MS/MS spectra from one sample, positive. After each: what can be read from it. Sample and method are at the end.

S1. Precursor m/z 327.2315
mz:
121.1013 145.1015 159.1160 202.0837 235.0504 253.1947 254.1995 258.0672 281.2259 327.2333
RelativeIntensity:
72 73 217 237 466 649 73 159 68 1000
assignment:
[C9H13+] [C11H13+] [C12H15+] - - [C19H25+] - - [C21H29+] [C22H31O2+ (precursor)]
Ion formula C22H31O2+; adduct and structure open. Confidence 1.00. It comes off at 238 s.

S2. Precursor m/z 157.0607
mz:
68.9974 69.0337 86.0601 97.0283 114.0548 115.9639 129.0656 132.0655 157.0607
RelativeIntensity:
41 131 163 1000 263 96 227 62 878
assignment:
[C3HO2+] [C4H5O+] [C4H8NO+] [C5H5O2+] [C5H8NO2+] - [C5H9N2O2+] - [C6H9N2O3+ (precursor)]
Ion C6H9N2O3+, likely [M+H]+ of C6H8N2O3; structure open. Likely class: Diazines. Confidence 0.98. It comes off at 247 s.
Ranked candidates for C6H8N2O3 [M+H]+: 5-ethyl-1,3-diazinane-2,4,6-trione, CCC1C(=O)NC(=O)NC1=O: 0.44 | 6-(hydroxymethylidene)-5-methyl-1,3-diazinane-2,4-dione, CC1C(=O)NC(=O)NC1=CO: 0.09 | 4-methyl-2,6-dioxo-1,3-diazinane-5-carbaldehyde, CC1NC(=O)NC(=O)C1C=O: 0.04 | other: 0.43

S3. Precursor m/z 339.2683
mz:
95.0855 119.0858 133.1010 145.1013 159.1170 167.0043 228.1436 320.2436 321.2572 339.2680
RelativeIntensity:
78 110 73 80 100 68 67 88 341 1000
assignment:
[C7H11+] [C9H11+] [C10H13+] [C11H13+] [C12H15+] - - - [C24H33+] [C24H35O+ (precursor)]
Tentative composition C24H35O+. Confidence 0.70. It comes off at 324 s.

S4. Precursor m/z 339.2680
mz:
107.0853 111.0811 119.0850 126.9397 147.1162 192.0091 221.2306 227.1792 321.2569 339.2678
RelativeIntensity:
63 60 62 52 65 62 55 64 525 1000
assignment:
[C8H11+] [C7H11O+] [C9H11+] - [C11H15+] - - [C17H23+] [C24H33+] [C24H35O+ (precursor)]
Ion formula C24H35O+; adduct and structure open. Confidence 0.93. It comes off at 299 s.
Ranked candidates: CC(CCC=O)C1CCC2C3CCC4CC(O)CCC4(C)C3CC(=O)C12C as [M+H-2H2O]+: 0.07 | C=C1C=C2C3(CCC(CCO)C3)CCC3CC=CC4(C1C4(C)C)C23C as [M+H]+ (in silico): 0.03 | other: 0.90

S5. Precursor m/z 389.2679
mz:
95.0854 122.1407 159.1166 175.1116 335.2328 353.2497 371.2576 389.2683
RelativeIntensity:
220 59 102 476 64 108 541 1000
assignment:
[C7H11+] - [C12H15+] [C12H15O+] - - [C24H35O3+] [C24H37O4+ (precursor)]
Ion formula C24H37O4+; adduct and structure open. Likely class: Steroids and steroid derivatives. Confidence 1.00. It comes off at 304 s.

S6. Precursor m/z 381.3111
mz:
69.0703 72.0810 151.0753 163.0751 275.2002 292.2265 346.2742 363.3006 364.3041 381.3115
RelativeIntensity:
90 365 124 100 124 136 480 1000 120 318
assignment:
[C5H9+] [C4H10N+] [C9H11O2+] [C10H11O2+] - [C18H30NO2+] [C22H36NO2+] [C22H39N2O2+] - [C22H41N2O3+ (precursor)]
Ion C22H41N2O3+, likely [M+H]+ of C22H40N2O3; structure open. Confidence 0.92. It comes off at 293 s.

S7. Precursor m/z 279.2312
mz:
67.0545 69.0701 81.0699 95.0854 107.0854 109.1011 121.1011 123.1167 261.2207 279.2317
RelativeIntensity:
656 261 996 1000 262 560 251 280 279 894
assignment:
[C5H7+] [C5H9+] [C6H9+] [C7H11+] [C8H11+] [C8H13+] [C9H13+] [C9H15+] [C18H29O+] [C18H31O2+ (precursor)]
Ion formula C18H31O2+; adduct and structure open. Confidence 1.00. It comes off at 318 s.

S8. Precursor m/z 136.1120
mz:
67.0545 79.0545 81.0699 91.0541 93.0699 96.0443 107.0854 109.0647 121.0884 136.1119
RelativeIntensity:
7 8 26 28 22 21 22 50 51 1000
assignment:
[C5H7+] [C6H7+] [C6H9+] [C7H7+] [C7H9+] - [C8H11+] - [C8H11N+•] [C9H14N+ (precursor)]
Ion formula C9H14N+; adduct and structure open. Confidence 1.00. It comes off at 243 s.

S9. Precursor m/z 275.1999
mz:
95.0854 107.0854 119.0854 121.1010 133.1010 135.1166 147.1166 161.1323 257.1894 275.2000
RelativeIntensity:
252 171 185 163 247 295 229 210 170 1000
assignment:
[C7H11+] [C8H11+] [C9H11+] [C9H13+] [C10H13+] [C10H15+] [C11H15+] [C12H17+] [C18H25O+] [C18H27O2+ (precursor)]
Ion formula C18H27O2+; adduct and structure open. Confidence 1.00. It comes off at 307 s.

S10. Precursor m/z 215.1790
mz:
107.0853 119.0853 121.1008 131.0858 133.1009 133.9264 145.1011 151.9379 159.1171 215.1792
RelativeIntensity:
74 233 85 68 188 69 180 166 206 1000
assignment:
[C8H11+] [C9H11+] [C9H13+] [C10H11+] [C10H13+] - [C11H13+] - [C12H15+] [C16H23+ (precursor)]
Ion formula C16H23+; adduct and structure open. Confidence 1.00. It comes off at 325 s.

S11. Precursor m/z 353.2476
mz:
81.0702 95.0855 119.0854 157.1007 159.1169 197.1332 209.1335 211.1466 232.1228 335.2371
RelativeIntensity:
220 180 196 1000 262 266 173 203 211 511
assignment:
[C6H9+] [C7H11+] [C9H11+] [C12H13+] [C12H15+] [C15H17+] - - - [C24H31O+]
Ion formula C24H33O2+; adduct and structure open. Confidence 0.99. It comes off at 252 s.

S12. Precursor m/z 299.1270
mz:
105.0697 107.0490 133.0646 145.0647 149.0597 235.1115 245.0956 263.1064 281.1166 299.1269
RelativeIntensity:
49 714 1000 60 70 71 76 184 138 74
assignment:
[C8H9+] [C7H7O+ from *Cc1cccc(O)c1] [C9H9O+] [C10H9O+] [C9H9O2+] [C17H15O+] [C18H13O+] [C18H15O2+] [C18H17O3+] [C18H19O4+ (precursor)]
Neutral formula C18H18O4 ([M+H]+); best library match Enterolactone, SMILES O=C1OCC(Cc2cccc(O)c2)C1Cc1cccc(O)c1. Belongs to Lignans, neolignans and related compounds / Furanoid lignans. It comes off at 254 s.

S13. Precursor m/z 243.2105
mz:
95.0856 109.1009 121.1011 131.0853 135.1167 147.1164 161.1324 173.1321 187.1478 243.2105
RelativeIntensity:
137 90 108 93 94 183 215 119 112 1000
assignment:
[C7H11+] [C8H13+] [C9H13+] [C10H11+] [C10H15+] [C11H15+] [C12H17+] [C13H17+] [C14H19+] [C18H27+ (precursor)]
Ion formula C18H27+; adduct and structure open. Confidence 1.00. It comes off at 320 s.

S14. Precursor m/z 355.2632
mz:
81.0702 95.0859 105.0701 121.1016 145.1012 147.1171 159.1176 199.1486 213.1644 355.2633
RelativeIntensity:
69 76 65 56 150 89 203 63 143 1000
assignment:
[C6H9+] [C7H11+] [C8H9+] [C9H13+] [C11H13+] [C11H15+] [C12H15+] [C15H19+] [C16H21+] [C24H35O2+ (precursor)]
Ion formula C24H35O2+; adduct and structure open. Confidence 1.00. It comes off at 245 s.

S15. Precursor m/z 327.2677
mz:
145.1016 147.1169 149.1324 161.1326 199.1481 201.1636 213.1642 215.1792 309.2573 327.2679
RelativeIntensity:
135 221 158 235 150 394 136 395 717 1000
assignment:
[C11H13+] [C11H15+] [C11H17+] [C12H17+] [C15H19+] [C15H21+] [C16H21+] [C16H23+] [C23H33+] [C23H35O+ (precursor)]
Ion formula C23H35O+; adduct and structure open. Confidence 0.98. It comes off at 324 s.
Ranked candidates: C=C1C=CCC23CCC4C(CCC5CC(O)CCC54C)C2CCC13 as [M+H]+: 0.18 | C#CC(C)C1CCC2C3CC=C4CC(O)CCC4(C)C3CCC12C as [M+H]+: 0.09 | CC1CC(O)CC2CCC3=C4CCC5CCCCC5C4=CCC3C12 as [M+H]+: 0.05 | C=C=CC(O)C1CCC2C3CCC4CC(O)CCC4(C)C3CCC12C as [M+H-H2O]+: 0.04 | other: 0.64

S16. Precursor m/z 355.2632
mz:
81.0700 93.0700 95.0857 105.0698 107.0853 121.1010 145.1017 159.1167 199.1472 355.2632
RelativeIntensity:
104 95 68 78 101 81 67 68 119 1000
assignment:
[C6H9+] [C7H9+] [C7H11+] [C8H9+] [C8H11+] [C9H13+] [C11H13+] [C12H15+] [C15H19+] [C24H35O2+ (precursor)]
Ion formula C24H35O2+; adduct and structure open. Likely class: Steroids and steroid derivatives. Confidence 1.00. It comes off at 229 s.
Ranked candidates for C24H38O4 [M+H-2H2O]+: Apocholic acid, CC(CCC(=O)O)C1CCC2=C3CCC4CC(O)CCC4(C)C3CC(O)C21C: 0.07 | 3a,7k-chenodeoxy-cholic-acid, CC(CCC(=O)O)C1CCC2C3C(=O)CC4CC(O)CCC4(C)C3CCC12C: 0.04 | other: 0.89

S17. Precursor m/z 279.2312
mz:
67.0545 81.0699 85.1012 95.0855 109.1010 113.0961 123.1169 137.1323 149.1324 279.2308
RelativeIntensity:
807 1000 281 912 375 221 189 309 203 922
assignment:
[C5H7+] [C6H9+] [C6H13+] [C7H11+] [C8H13+] [C7H13O+] [C9H15+] [C10H17+] [C11H17+] [C18H31O2+ (precursor)]
Ion formula C18H31O2+; adduct and structure open. Likely class: Fatty Acyls. Confidence 1.00. It comes off at 273 s.

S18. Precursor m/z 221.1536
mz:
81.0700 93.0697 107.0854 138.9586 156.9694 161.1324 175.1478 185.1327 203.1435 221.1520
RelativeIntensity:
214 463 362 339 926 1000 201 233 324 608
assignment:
[C6H9+] [C7H9+] [C8H11+] - - [C12H17+] [C13H19+] [C14H17+] [C14H19O+] [C14H21O2+ (precursor)]
Ion formula C14H21O2+; adduct and structure open. Confidence 1.00. It comes off at 298 s.

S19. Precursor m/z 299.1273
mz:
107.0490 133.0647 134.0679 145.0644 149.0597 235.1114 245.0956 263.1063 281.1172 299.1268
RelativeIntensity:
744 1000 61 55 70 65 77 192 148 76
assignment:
[C7H7O+ from *Cc1cccc(O)c1] [C9H9O+] - [C10H9O+] [C9H9O2+] [C17H15O+] [C18H13O+] [C18H15O2+] [C18H17O3+] [C18H19O4+ (precursor)]
Level 2: Enterolactone | C18H18O4 | [M+H]+ | O=C1OCC(Cc2cccc(O)c2)C1Cc1cccc(O)c1. It comes off at 215 s.

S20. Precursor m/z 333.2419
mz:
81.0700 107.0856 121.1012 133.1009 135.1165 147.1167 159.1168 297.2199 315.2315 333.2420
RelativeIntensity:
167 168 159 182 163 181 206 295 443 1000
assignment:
[C6H9+] [C8H11+] [C9H13+] [C10H13+] [C10H15+] [C11H15+] [C12H15+] [C21H29O+] [C21H31O2+] [C21H33O3+ (precursor)]
Ion formula C21H33O3+; adduct and structure open. Likely class: Steroids and steroid derivatives. Confidence 1.00. It comes off at 237 s.

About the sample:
Organism: Rattus
Instrument: Q Exactive
Preparation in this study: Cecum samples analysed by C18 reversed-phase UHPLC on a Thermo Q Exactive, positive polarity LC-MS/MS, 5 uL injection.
Material: cecum
Method: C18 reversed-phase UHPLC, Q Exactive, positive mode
Title: SEED - Rat Cecum
Repository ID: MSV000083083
